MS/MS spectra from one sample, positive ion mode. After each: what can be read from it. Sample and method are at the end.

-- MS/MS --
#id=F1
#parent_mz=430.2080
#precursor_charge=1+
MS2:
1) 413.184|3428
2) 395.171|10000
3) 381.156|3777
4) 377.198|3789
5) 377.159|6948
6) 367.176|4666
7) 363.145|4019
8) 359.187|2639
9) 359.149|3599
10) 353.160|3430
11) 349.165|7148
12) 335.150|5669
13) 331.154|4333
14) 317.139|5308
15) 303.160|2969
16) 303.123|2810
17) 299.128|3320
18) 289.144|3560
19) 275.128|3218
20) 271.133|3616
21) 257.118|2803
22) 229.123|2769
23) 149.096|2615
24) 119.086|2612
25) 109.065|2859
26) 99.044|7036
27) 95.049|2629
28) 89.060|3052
C20H32NO9+; most likely C20H28O9 as [M+NH4]+. No structure assigned. Confidence 0.97. RT = 6.3 min.
Peak assignments: 89.060: C4H9O2+; 95.049: C6H7O+; 99.044: C5H7O2+; 109.065: C7H9O+; 119.086: C9H11+; 149.096: C10H13O+; 229.123: C15H17O2+; 271.133: C17H19O3+; 289.144: C17H21O4+; 299.128: C18H19O4+; 303.123: C17H19O5+; 303.160: C18H23O4+; 317.139: C18H21O5+; 331.154: C19H23O5+ (CH9NO4 lost); 335.150: C18H23O6+ (C2H9NO3 lost); 349.165: C19H25O6+ (CH7NO3 lost); 353.160: C18H25O7+ (C2H7NO2 lost); 359.149: C20H23O6+ (H9NO3 lost); 363.145: C19H23O7+ (CH9NO2 lost); 367.176: C19H27O7+ (CH5NO2 lost); 377.159: C20H25O7+ (2 H2O + NH3 lost); 381.156: C19H25O8+ (CH7NO lost); 395.171: C20H27O8+ (H2O + NH3 lost)

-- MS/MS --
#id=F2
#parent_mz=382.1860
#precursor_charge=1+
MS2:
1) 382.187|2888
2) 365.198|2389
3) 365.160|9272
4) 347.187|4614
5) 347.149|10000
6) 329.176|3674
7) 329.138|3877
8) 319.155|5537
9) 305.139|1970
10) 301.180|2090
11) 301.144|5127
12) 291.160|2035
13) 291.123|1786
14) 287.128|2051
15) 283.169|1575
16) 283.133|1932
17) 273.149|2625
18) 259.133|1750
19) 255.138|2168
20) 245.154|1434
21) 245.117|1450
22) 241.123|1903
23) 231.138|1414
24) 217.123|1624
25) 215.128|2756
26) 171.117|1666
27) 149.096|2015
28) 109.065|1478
Ion formula C19H28NO7+; adduct and structure open. Confidence 0.99. RT = 6.2 min.
Peak assignments: 109.065: C7H9O+; 149.096: C10H13O+; 171.117: C13H15+; 215.128: C11H19O4+; 217.123: C14H17O2+; 231.138: C15H19O2+; 241.123: C16H17O2+; 245.117: C15H17O3+; 245.154: C16H21O2+; 255.138: C17H19O2+; 259.133: C16H19O3+; 273.149: C17H21O3+; 283.133: C18H19O3+ (CH9NO4 lost); 287.128: C17H19O4+ (C2H9NO3 lost); 291.123: C16H19O5+ (C3H9NO2 lost); 291.160: C17H23O4+ (C2H5NO3 lost); 301.144: C18H21O4+ (CH7NO3 lost); 305.139: C17H21O5+ (C2H7NO2 lost); 319.155: C18H23O5+ (CH5NO2 lost); 329.138: C19H21O5+ (2 H2O + NH3 lost); 347.149: C19H23O6+ (H2O + NH3 lost); 365.160: C19H25O7+ (NH3 lost); 382.187: precursor

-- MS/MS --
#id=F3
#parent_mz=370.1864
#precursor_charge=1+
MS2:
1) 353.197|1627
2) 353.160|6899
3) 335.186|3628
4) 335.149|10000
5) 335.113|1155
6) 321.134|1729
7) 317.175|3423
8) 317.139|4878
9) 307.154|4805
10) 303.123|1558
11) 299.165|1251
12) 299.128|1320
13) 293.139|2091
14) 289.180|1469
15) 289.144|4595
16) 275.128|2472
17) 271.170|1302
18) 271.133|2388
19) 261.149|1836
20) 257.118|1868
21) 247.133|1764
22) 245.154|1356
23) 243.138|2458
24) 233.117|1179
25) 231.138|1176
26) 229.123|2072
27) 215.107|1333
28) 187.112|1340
C18H28NO7+; most likely C18H24O7 as [M+NH4]+. No structure assigned. Confidence 0.99. RT = 6.3 min.
Peak assignments: 187.112: C13H15O+; 229.123: C15H17O2+; 231.138: C15H19O2+; 233.117: C14H17O3+; 243.138: C16H19O2+; 245.154: C16H21O2+; 247.133: C15H19O3+; 257.118: C16H17O3+; 261.149: C16H21O3+; 271.133: C17H19O3+ (CH9NO4 lost); 275.128: C16H19O4+ (C2H9NO3 lost); 289.144: C17H21O4+ (CH7NO3 lost); 293.139: C16H21O5+ (C2H7NO2 lost); 299.128: C18H19O4+ (H9NO3 lost); 303.123: C17H19O5+ (CH9NO2 lost); 307.154: C17H23O5+ (CH5NO2 lost); 317.139: C18H21O5+ (2 H2O + NH3 lost); 321.134: C17H21O6+ (CH7NO lost); 335.149: C18H23O6+ (H2O + NH3 lost); 353.160: C18H25O7+ (NH3 lost)

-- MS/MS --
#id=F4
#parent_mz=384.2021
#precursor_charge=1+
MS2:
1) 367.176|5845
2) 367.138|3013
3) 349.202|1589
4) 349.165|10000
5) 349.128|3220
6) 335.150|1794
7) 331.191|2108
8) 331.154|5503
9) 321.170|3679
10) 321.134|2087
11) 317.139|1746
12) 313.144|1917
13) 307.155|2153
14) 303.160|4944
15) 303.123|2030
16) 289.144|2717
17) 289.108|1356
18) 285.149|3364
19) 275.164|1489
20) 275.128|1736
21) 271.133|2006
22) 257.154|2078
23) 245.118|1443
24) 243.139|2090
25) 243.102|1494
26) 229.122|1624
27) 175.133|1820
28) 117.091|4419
C19H30NO7+; most likely C19H26O7 as [M+NH4]+. No structure assigned. Confidence 0.98. RT = 6.3 min.
Peak assignments: 117.091: C6H13O2+; 175.133: C9H19O3+; 243.139: C16H19O2+; 257.154: C17H21O2+; 271.133: C17H19O3+; 275.128: C16H19O4+; 275.164: C17H23O3+; 285.149: C18H21O3+ (CH9NO4 lost); 289.108: C16H17O5+ (C3H13NO2 lost); 289.144: C17H21O4+ (C2H9NO3 lost); 303.123: C17H19O5+ (C2H11NO2 lost); 303.160: C18H23O4+ (CH7NO3 lost); 307.155: C17H23O5+ (C2H7NO2 lost); 313.144: C19H21O4+ (H9NO3 lost); 317.139: C18H21O5+ (CH9NO2 lost); 321.134: C17H21O6+ (C2H9NO lost); 321.170: C18H25O5+ (CH5NO2 lost); 331.154: C19H23O5+ (2 H2O + NH3 lost); 335.150: C18H23O6+ (CH7NO lost); 349.165: C19H25O6+ (H2O + NH3 lost); 367.176: C19H27O7+ (NH3 lost)

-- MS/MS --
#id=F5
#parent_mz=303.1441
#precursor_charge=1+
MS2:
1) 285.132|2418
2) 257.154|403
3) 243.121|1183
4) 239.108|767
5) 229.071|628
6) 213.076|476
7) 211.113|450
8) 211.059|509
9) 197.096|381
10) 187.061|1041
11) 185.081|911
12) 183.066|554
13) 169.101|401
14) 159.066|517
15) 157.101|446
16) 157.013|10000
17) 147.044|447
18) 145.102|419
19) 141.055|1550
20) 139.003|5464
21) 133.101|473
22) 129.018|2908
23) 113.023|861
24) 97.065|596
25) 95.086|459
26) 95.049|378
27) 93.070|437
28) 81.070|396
Ion formula C14H23O7+; adduct and structure open. Confidence 1.00. RT = 6.2 min.
Peak assignments: 93.070: C7H9+; 95.086: C7H11+; 97.065: C6H9O+; 113.023: C5H5O3+; 129.018: C5H5O4+; 133.101: C10H13+; 141.055: C7H9O3+; 145.102: C11H13+; 147.044: C9H7O2+; 157.013: C6H5O5+; 157.101: C12H13+; 159.066: C7H11O4+; 169.101: C13H13+; 183.066: C9H11O4+; 185.081: C9H13O4+; 187.061: C8H11O5+; 213.076: C10H13O5+ (C4H10O2 lost); 229.071: C10H13O6+ (C4H10O lost)

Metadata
Source given for the study: environmental samples
Instrument: Q Exactive
Study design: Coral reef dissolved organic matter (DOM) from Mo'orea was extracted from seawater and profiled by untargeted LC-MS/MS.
Setting: coral reef, Mo'orea
Method: Q Exactive LC-MS/MS, PPL extract
Material: seawater DOM (PPL extract)
Project: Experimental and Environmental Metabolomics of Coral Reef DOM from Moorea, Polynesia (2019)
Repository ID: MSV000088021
